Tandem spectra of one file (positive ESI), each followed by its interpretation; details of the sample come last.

Spectrum(Title=1, PrecursorMz=146.0605, Z="1+", m_z=[118.067, 146.060, 130.049, 117.057, 128.057, 91.053], int=[999, 929, 109, 88, 53, 46], ion=["C8H8N+ (loss of CO)", "C9H8NO+ precursor", "", "", "", ""])
Annotation: The ion is C9H8NO+. Estimated probability 1.00. tR 149 s.

Spectrum(Title=2, PrecursorMz=591.3598, Z="1+", m_z=[133.087, 89.060, 177.113, 221.137, 591.359, 87.045, 175.098, 131.071, 90.062, 107.071, 283.176, 133.062, 219.121, 223.155, 397.242, 547.333, 176.101, 265.164, 134.090, 239.146, 415.261, 547.281], int=[999, 891, 481, 206, 141, 110, 97, 76, 65, 59, 48, 28, 25, 25, 25, 24, 23, 22, 21, 21, 18, 18], ion=["C6H13O3+", "C4H9O2+", "C8H17O4+", "", "C26H55O14+ precursor", "C4H7O2+", "C8H15O4+", "C6H11O3+", "", "", "", "", "", "C10H23O5+", "", "", "", "C12H25O6+", "", "", "", ""])
Annotation: Formula C26H54O14, ion [M+H]+. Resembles HO-PEG13-OH (OCCOCCOCCOCCOCCOCCOCCOCCOCCOCCOCCOCCOCCO) but not peak for peak; possibly an isomer. tR 127 s.

Spectrum(Title=3, PrecursorMz=652.4121, Z="1+", m_z=[89.060, 133.086, 652.411, 635.383, 177.112, 636.382, 591.358, 637.395, 87.046, 178.118, 134.088, 459.279, 113.061, 371.233, 221.136, 117.095, 415.249, 219.119, 266.160, 309.194, 182.079, 164.070], int=[999, 974, 899, 800, 623, 213, 148, 107, 106, 81, 80, 75, 74, 72, 68, 64, 63, 62, 56, 56, 54, 52], ion=["C4H9O2+", "C6H13O3+", "C28H62NO15+ precursor", "C28H59O15+ (loss of NH3)", "C8H17O4+", "C27H58NO15+ (loss of CH4)", "C26H55O14+ (loss of C2H7NO)", "", "", "", "", "C20H43O11+", "C6H9O2+", "", "", "", "", "", "C11H24NO6+", "", "", "C9H10NO2+"])
Annotation: The ion is C28H62NO15+. Class: Organooxygen compounds. Estimated probability 1.00. tR 134 s.

Spectrum(Title=4, PrecursorMz=432.2811, Z="1+", m_z=[133.087, 415.254, 89.060, 177.112, 416.257, 221.143, 283.177, 432.286, 371.223, 134.091, 327.201, 265.160, 87.043, 175.096, 107.067, 284.132, 397.238, 90.064, 131.072, 270.189, 403.071, 239.147], int=[999, 839, 560, 451, 137, 111, 80, 79, 64, 57, 55, 45, 39, 38, 32, 27, 27, 27, 26, 24, 21, 21], ion=["C6H13O3+", "C18H39O10+ (loss of NH3)", "C4H9O2+", "C8H17O4+", "", "C13H19NO2+•", "C12H27O7+", "C18H42NO10+ precursor", "", "", "C14H31O8+", "", "", "", "", "", "", "", "", "", "", ""])
Annotation: [M+NH4]+ of C18H38O10: Nonaethylene glycol, OCCOCCOCCOCCOCCOCCOCCOCCOCCO, or an isomer much like it. Class: Organooxygen compounds. Estimated probability 0.91. tR 40 s.
Ranked candidates for C18H38O10 [M+NH4]+: Nonaethylene glycol, OCCOCCOCCOCCOCCOCCOCCOCCOCCO (42%); other (58%)

Spectrum(Title=5, PrecursorMz=652.4116, Z="1+", m_z=[133.086, 635.386, 652.414, 89.059, 177.112, 636.386, 221.138, 327.208, 591.355, 353.211, 397.245, 87.043, 592.367, 309.196, 441.265, 239.155, 131.071, 90.062, 265.168, 637.409, 459.279, 107.070], int=[999, 900, 836, 818, 622, 298, 117, 110, 88, 76, 75, 74, 74, 71, 67, 62, 56, 56, 56, 52, 51, 48], ion=["C6H13O3+", "C28H59O15+ (loss of NH3)", "C28H62NO15+ precursor", "C4H9O2+", "C8H17O4+", "", "C10H21O5+", "", "", "C23H29O3+", "", "C4H7O2+", "", "", "", "", "C6H11O3+", "", "", "", "C20H43O11+", "C4H11O3+"])
Annotation: The ion is C28H62NO15+. Class: Organooxygen compounds. Estimated probability 1.00. tR 136 s.

Spectrum(Title=6, PrecursorMz=448.3422, Z="1+", m_z=[430.332, 431.336, 448.342, 128.070, 161.132, 100.076, 273.219, 255.209, 159.119, 140.108, 121.101, 119.085, 412.320, 164.108, 162.134, 157.102, 129.076, 147.115, 156.101, 413.310, 446.267, 145.102], int=[999, 255, 238, 93, 69, 56, 51, 44, 38, 22, 21, 20, 18, 18, 17, 17, 17, 17, 15, 14, 13, 13], ion=["C27H44NO3+ (loss of H2O)", "", "C27H46NO4+ precursor", "C6H10NO2+", "C12H17+", "C5H10NO+", "", "", "", "", "", "", "", "", "", "", "", "", "", "", "", ""])
Annotation: The ion is C27H46NO4+. Class: Steroids and steroid derivatives. Estimated probability 1.00. tR 175 s.

Spectrum(Title=7, PrecursorMz=437.1790, Z="1+", m_z=[437.179, 377.158, 317.139, 235.134, 175.116, 119.086, 105.071, 131.086, 379.179, 378.165, 383.298, 295.153, 91.054, 237.156, 381.282, 298.176, 141.078, 236.137, 279.179, 147.117, 234.160, 133.099], int=[999, 577, 153, 138, 87, 73, 62, 62, 53, 53, 51, 49, 49, 47, 45, 44, 43, 43, 41, 40, 37, 36], ion=["C20H30NaO9+ precursor", "C18H26NaO7+ (loss of C2H4O2)", "", "C14H19O3+", "", "C9H11+", "C8H9+", "C10H11+", "C20H27O7+ (loss of H3NaO2)", "", "", "", "C7H7+", "", "", "", "", "", "C13H27O6+", "C11H15+", "", ""])
Annotation: Ion C20H30NaO9+, likely [M+Na]+ of C20H30O9; structure open. Estimated probability 0.92. tR 174 s.
Ranked candidates for C20H30O9 [M+Na]+: C=C(CCOC(C)=O)CC1CC(OC(C)=O)C(OC(C)=O)C(CCOC(C)=O)O1 (11%); CC(=O)OC(C)CC(CC(CC1CC2CC(CC(=O)O2)O1)OC(C)=O)OC(C)=O (in silico) (9%); CC(=O)OC(C)CC(CC(CC1CC(OC(C)=O)C=CO1)OC(C)=O)OC(C)=O (in silico) (5%); C=CC(CC(COC(C)=O)OC(C)=O)OC(C=C)CC(COC(C)=O)OC(C)=O (4%); other (71%)

Spectrum(Title=8, PrecursorMz=448.3426, Z="1+", m_z=[430.332, 431.335, 428.317, 128.071, 448.344, 429.320, 161.133, 432.339, 100.076, 446.325, 156.101, 129.072, 147.117, 255.213, 271.205, 273.221], int=[999, 229, 207, 131, 86, 83, 66, 30, 26, 23, 21, 17, 17, 16, 13, 12], ion=["C27H44NO3+ (loss of H2O)", "", "", "C6H10NO2+", "C27H46NO4+ precursor", "", "C12H17+", "", "", "", "", "", "", "", "", ""])
Annotation: The ion is C27H46NO4+. Class: Steroids and steroid derivatives. Estimated probability 1.00. tR 181 s.

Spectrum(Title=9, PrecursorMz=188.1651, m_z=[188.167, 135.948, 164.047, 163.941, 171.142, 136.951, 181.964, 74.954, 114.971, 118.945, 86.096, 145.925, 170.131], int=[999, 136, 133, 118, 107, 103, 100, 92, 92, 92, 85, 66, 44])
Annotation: Not annotated. tR 165 s.

Spectrum(Title=10, PrecursorMz=448.3421, Z="1+", m_z=[430.331, 431.334, 448.344, 128.072, 161.133, 428.312, 432.338, 273.220, 413.313, 446.303, 255.207, 429.321, 100.077, 193.123, 119.088, 145.102, 159.116, 271.204, 157.099, 147.117, 135.079, 195.138], int=[999, 293, 223, 70, 58, 49, 36, 33, 29, 26, 22, 21, 21, 19, 18, 17, 16, 15, 14, 14, 14, 12], ion=["C27H44NO3+ (loss of H2O)", "", "C27H46NO4+ precursor", "C6H10NO2+", "C12H17+", "", "", "", "", "", "", "", "", "", "", "", "", "", "", "", "", ""])
Annotation: The ion is C27H46NO4+. Class: Steroids and steroid derivatives. Estimated probability 1.00. tR 176 s.

Spectrum(Title=11, PrecursorMz=459.2809, Z="1+", m_z=[133.086, 89.060, 177.113, 459.277, 134.091, 87.045, 221.143, 415.244, 265.164, 457.207, 353.212, 131.072, 178.119, 325.132, 327.202, 344.148, 263.090, 152.072, 283.178, 230.082, 341.876, 135.105], int=[999, 910, 312, 151, 89, 85, 82, 57, 50, 42, 39, 36, 35, 34, 33, 31, 30, 28, 28, 25, 25, 24], ion=["C6H13O3+", "C4H9O2+", "C8H17O4+", "C20H43O11+ precursor", "", "C4H7O2+", "", "", "C12H25O6+", "", "", "C6H11O3+", "", "", "C14H31O8+", "", "", "", "", "", "", ""])
Annotation: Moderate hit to decaethylene glycol, OCCOCCOCCOCCOCCOCCOCCOCCOCCOCCO; C20H42O11 as [M+H]+. The formula is firmer than the structure. Compound class: Organooxygen compounds. tR 45 s.

Spectrum(Title=12, PrecursorMz=183.1498, Z="1+", m_z=[156.139, 183.148, 159.970, 141.960, 131.973, 113.964, 97.969, 177.981, 85.066, 157.144, 164.070, 140.950, 127.972, 156.115, 115.982, 133.988, 116.968, 123.078, 86.069, 160.975, 154.111], int=[999, 290, 177, 160, 150, 92, 90, 69, 58, 48, 40, 36, 28, 28, 20, 18, 17, 16, 16, 14, 13], ion=["C9H18NO+ (loss of HCN)", "C10H19N2O+ precursor", "", "", "", "", "", "", "C5H9O+ (loss of C5H10N2)", "", "", "", "", "", "", "", "", "", "", "", ""])
Annotation: Ion C10H19N2O+, likely [M+H]+ of C10H18N2O; structure open. Estimated probability 0.92. tR 78 s.

Spectrum(Title=13, PrecursorMz=503.3066, Z="1+", m_z=[89.060, 133.085, 177.112, 131.071, 503.312, 134.088, 90.064, 178.121, 221.135, 135.088, 222.142, 342.124, 175.089, 354.220, 136.079, 459.293, 120.095, 413.067, 95.088, 87.044, 371.231, 309.196], int=[999, 919, 642, 110, 84, 80, 61, 55, 54, 49, 49, 44, 43, 43, 42, 42, 39, 38, 37, 36, 35, 35], ion=["C4H9O2+", "C6H13O3+", "C8H17O4+", "C6H11O3+", "C22H47O12+ precursor", "", "", "", "", "", "", "", "", "", "", "", "", "", "", "C4H7O2+", "", ""])
Annotation: Level 3: C22H46O12 | [M+H]+ | undecaethylene glycol or isomer | OCCOCCOCCOCCOCCOCCOCCOCCOCCOCCOCCO. (Organic oxygen compounds / Organooxygen compounds). tR 61 s.

Spectrum(Title=14, PrecursorMz=652.4113, Z="1+", m_z=[133.086, 89.061, 635.384, 652.412, 177.113, 636.386, 221.136, 131.069, 90.064, 134.095, 353.217, 175.096, 265.158, 182.080, 87.042, 284.178, 397.237, 165.077, 283.176, 398.248, 351.233, 503.523], int=[999, 759, 566, 491, 478, 282, 101, 96, 89, 86, 72, 59, 50, 47, 45, 41, 40, 35, 35, 34, 33, 33], ion=["C6H13O3+", "C4H9O2+", "C28H59O15+ (loss of NH3)", "C28H62NO15+ precursor", "C8H17O4+", "", "", "", "", "", "C16H33O8+", "", "C19H21O+", "", "", "", "", "", "", "", "", ""])
Annotation: The ion is C28H62NO15+. Class: Organooxygen compounds. Estimated probability 1.00. tR 135 s.

Spectrum(Title=15, PrecursorMz=415.2545, Z="1+", m_z=[133.086, 89.060, 177.112, 415.252, 371.234, 131.075, 134.087, 178.119, 107.070, 221.138, 352.052, 141.981, 248.073, 154.072, 118.088, 132.990, 265.161, 372.128, 171.965, 156.998, 239.154, 227.147], int=[999, 859, 294, 242, 145, 91, 89, 72, 60, 49, 49, 47, 46, 44, 43, 42, 42, 40, 39, 38, 38, 36], ion=["C6H13O3+", "C4H9O2+", "C8H17O4+", "C18H39O10+ precursor", "", "", "", "", "C4H11O3+", "C10H21O5+", "", "", "", "", "", "", "", "", "", "", "", ""])
Annotation: Ion C18H39O10+, likely [M+H]+ of C18H38O10; structure open. Class: Organooxygen compounds. Estimated probability 0.94. tR 37 s.
Ranked candidates for C18H38O10 [M+H]+: Nonaethylene glycol, OCCOCCOCCOCCOCCOCCOCCOCCOCCO (30%); other (70%)

Spectrum(Title=16, PrecursorMz=387.2754, Z="1+", m_z=[205.132, 206.136, 178.122, 223.148, 119.085, 385.339, 129.056, 247.131, 370.011, 256.078, 369.355, 177.970, 124.119, 151.155, 240.083, 157.135, 365.204, 381.181, 128.058, 224.150, 370.355, 95.088], int=[999, 135, 105, 29, 18, 18, 17, 14, 14, 13, 13, 13, 12, 12, 12, 12, 12, 12, 11, 11, 11, 11], ion=["C10H18N2NaO+", "", "", "", "", "", "", "", "", "", "", "", "", "", "", "", "", "", "", "", "", ""])
Annotation: The ion is C20H36N4NaO2+. Estimated probability 0.98. tR 80 s.

Spectrum(Title=17, PrecursorMz=379.1738, Z="1+", m_z=[319.155, 379.173, 121.101, 237.149, 321.169, 93.070, 177.129, 301.166, 241.141, 259.143, 238.153, 180.150, 161.134, 129.069, 179.146, 320.149, 377.231, 123.083, 122.104, 240.171, 157.068, 181.118], int=[999, 835, 681, 571, 411, 337, 296, 279, 176, 155, 108, 105, 103, 101, 92, 92, 86, 85, 81, 75, 71, 67], ion=["C18H23O5+ (loss of H5NaO2)", "C18H28NaO7+ precursor", "C9H13+", "C14H21O3+", "", "C7H9+", "C12H17O+", "C15H25O6+ (loss of C3H3NaO)", "C11H22NaO4+", "", "", "", "C12H17+", "C10H9+", "", "", "", "", "", "", "", ""])
Annotation: Ion C18H28NaO7+, likely [M+Na]+ of C18H28O7; structure open. Class: Carboxylic acids and derivatives. Estimated probability 0.93. tR 185 s.

Spectrum(Title=18, PrecursorMz=448.3424, Z="1+", m_z=[430.331, 431.340, 128.073, 448.344, 428.317, 161.132, 432.340, 133.100, 412.330, 145.104, 274.218, 100.080, 81.071, 357.246, 171.112, 273.222, 446.316, 414.305, 187.155, 446.248, 271.206, 179.129], int=[999, 215, 104, 82, 67, 64, 57, 47, 44, 42, 42, 40, 36, 35, 35, 34, 32, 30, 30, 29, 26, 26], ion=["C27H44NO3+ (loss of H2O)", "C27H45NO3+•", "", "C27H46NO4+ precursor", "", "C12H17+", "", "", "", "", "C18H28NO+", "", "", "", "", "", "", "", "", "", "", ""])
Annotation: The ion is C27H46NO4+. Class: Steroids and steroid derivatives. Estimated probability 1.00. tR 177 s.

Spectrum(Title=19, PrecursorMz=146.0604, Z="1+", m_z=[146.061, 118.065, 91.054, 117.058, 112.114, 122.019, 119.071, 144.058], int=[999, 569, 134, 127, 22, 22, 19, 17], ion=["", "C8H8N+ (loss of CO)", "C7H7+ (loss of C2HNO)", "C8H7N+•", "", "", "", ""])
Annotation: The ion is C9H8NO+. Estimated probability 1.00. tR 151 s.

Spectrum(Title=20, PrecursorMz=608.3857, Z="1+", m_z=[591.359, 89.060, 133.087, 177.112, 608.385, 592.369, 265.164, 175.098, 547.347, 87.043, 222.148, 131.066, 132.069, 371.226, 353.207, 134.090, 178.114, 186.084, 259.832, 459.273, 103.045, 369.162], int=[999, 824, 758, 721, 638, 241, 127, 125, 122, 108, 100, 95, 94, 88, 84, 81, 77, 75, 73, 73, 69, 64], ion=["C26H55O14+ (loss of NH3)", "C4H9O2+", "C6H13O3+", "C8H17O4+", "C26H58NO14+ precursor", "", "C12H25O6+", "C8H15O4+", "", "C4H7O2+", "C13H20NO2+", "", "", "C16H35O9+", "", "", "", "", "", "", "", ""])
Annotation: The ion is C26H58NO14+. Estimated probability 1.00. tR 124 s.

Spectrum(Title=21, PrecursorMz=564.3599, Z="1+", m_z=[547.332, 133.086, 177.115, 89.060, 564.359, 548.341, 134.087, 353.223, 178.114, 221.140, 175.105, 265.164, 283.174, 282.148, 340.134, 166.980, 193.051, 312.031, 393.457, 289.058, 241.051, 411.153], int=[999, 562, 400, 336, 301, 261, 148, 108, 92, 80, 75, 64, 60, 53, 53, 51, 51, 50, 50, 49, 48, 48], ion=["C24H51O13+ (loss of NH3)", "C6H13O3+", "C11H15NO+•", "C4H9O2+", "C24H54NO13+ precursor", "", "", "", "", "C10H21O5+", "", "C12H25O6+", "C12H27O7+", "C18H20NO2+", "", "", "C10H9O4+", "", "", "", "", ""])
Annotation: The ion is C24H54NO13+. Estimated probability 1.00. tR 90 s.

Spectrum(Title=22, PrecursorMz=520.3334, Z="1+", m_z=[133.087, 503.305, 89.061, 177.116, 520.339, 265.163, 221.137, 459.289, 505.320, 283.183, 274.023, 433.508, 89.045, 309.189, 78.046, 327.200, 138.019, 194.010, 195.124, 220.057, 248.914, 183.070], int=[999, 775, 698, 577, 493, 333, 220, 184, 158, 143, 137, 128, 96, 94, 92, 90, 87, 87, 87, 87, 87, 85], ion=["C6H13O3+", "C22H47O12+ (loss of NH3)", "", "C11H15NO+•", "C22H50NO12+ precursor", "C12H25O6+", "", "", "", "", "", "", "", "", "", "C14H31O8+", "", "", "C8H19O5+", "", "", ""])
Annotation: The ion is C22H50NO12+. Estimated probability 0.98. tR 62 s.

Spectrum(Title=23, PrecursorMz=183.1499, Z="1+", m_z=[156.139, 183.149, 159.971, 131.975, 113.964, 97.970, 177.979, 115.979, 141.960, 157.143, 117.979, 81.071, 114.088, 159.050, 179.983, 99.988, 155.854, 105.068, 116.971, 164.067, 125.965, 84.960], int=[999, 592, 312, 194, 134, 110, 109, 86, 68, 51, 34, 32, 29, 27, 27, 26, 26, 25, 25, 25, 22, 20], ion=["C9H18NO+ (loss of HCN)", "C10H19N2O+ precursor", "", "", "", "", "", "", "", "", "", "", "", "", "", "", "", "", "", "", "", ""])
Annotation: Ion C10H19N2O+, likely [M+H]+ of C10H18N2O; structure open. Estimated probability 0.91. tR 77 s.

Spectrum(Title=24, PrecursorMz=503.3062, Z="1+", m_z=[133.086, 89.060, 177.112, 503.307, 87.045, 221.135, 231.116, 415.246, 265.164, 161.124, 459.290, 363.894, 308.039, 395.291, 319.991, 389.217, 135.099, 197.116, 339.194, 80.949, 117.090, 178.129], int=[999, 727, 518, 174, 114, 112, 87, 61, 56, 55, 55, 51, 46, 46, 44, 44, 43, 43, 43, 42, 41, 41], ion=["C6H13O3+", "C4H9O2+", "C8H17O4+", "C22H47O12+ precursor", "C4H7O2+", "", "", "", "C12H25O6+", "", "", "", "", "", "", "", "", "", "", "", "", ""])
Annotation: Tentative: undecaethylene glycol (C22H46O12, [M+H]+), OCCOCCOCCOCCOCCOCCOCCOCCOCCOCCOCCO, or a close isomer. tR 57 s.

Spectrum(Title=25, PrecursorMz=447.3113, Z="1+", m_z=[429.301, 430.304, 99.080, 81.071, 411.295, 313.218, 412.290, 447.315, 445.302, 97.065, 297.229, 227.137, 315.231, 303.195, 223.146, 131.085, 285.189, 331.236, 107.072, 243.175, 113.029, 149.102], int=[999, 353, 312, 202, 192, 128, 122, 119, 111, 103, 100, 91, 91, 77, 75, 72, 72, 70, 67, 63, 57, 56], ion=["C27H41O4+ (loss of H2O)", "", "C6H11O+", "C6H9+", "", "C21H29O2+", "", "C27H43O5+ precursor", "", "C6H9O+", "", "", "C21H31O2+", "C19H27O3+", "", "C10H11+", "", "", "C4H11O3+", "C17H23O+", "", ""])
Annotation: The ion is C27H43O5+. Estimated probability 0.99. tR 142 s.
Ranked candidates for C27H42O5 [M+H]+: CC1CCC2(OC1)OC1CC3C4CCC5CC(O)CCC5(C)C4C(=O)C(O)C3(C)C1C2C (18%); CC1CCC2(OC1)OC1CC3C4CC(=O)C5(O)CC(O)CCC5(C)C4CCC3(C)C1C2C (4%); Leontogenin, CC1CCC2(OC1)OC1CC3C4C(CCC3(C)C1C2C)C1(C)CCC(O)CC1(O)C4C=O (3%); other (75%)

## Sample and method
Source: Homo sapiens
Instrument: maXis
Preparation in this study: Fecal extracts analysed by untargeted LC-MS/MS on a Bruker maXis qTOF mass spectrometer.
Method: maXis qTOF LC-MS/MS
Plant types per week: fewer than 5
Material: feces
Data set: Feature-Based Molecular Networking Workshop - American Gut subset with metadata for plant consumption
Keywords: AMG, workshop, feature-based molecular networking
Repository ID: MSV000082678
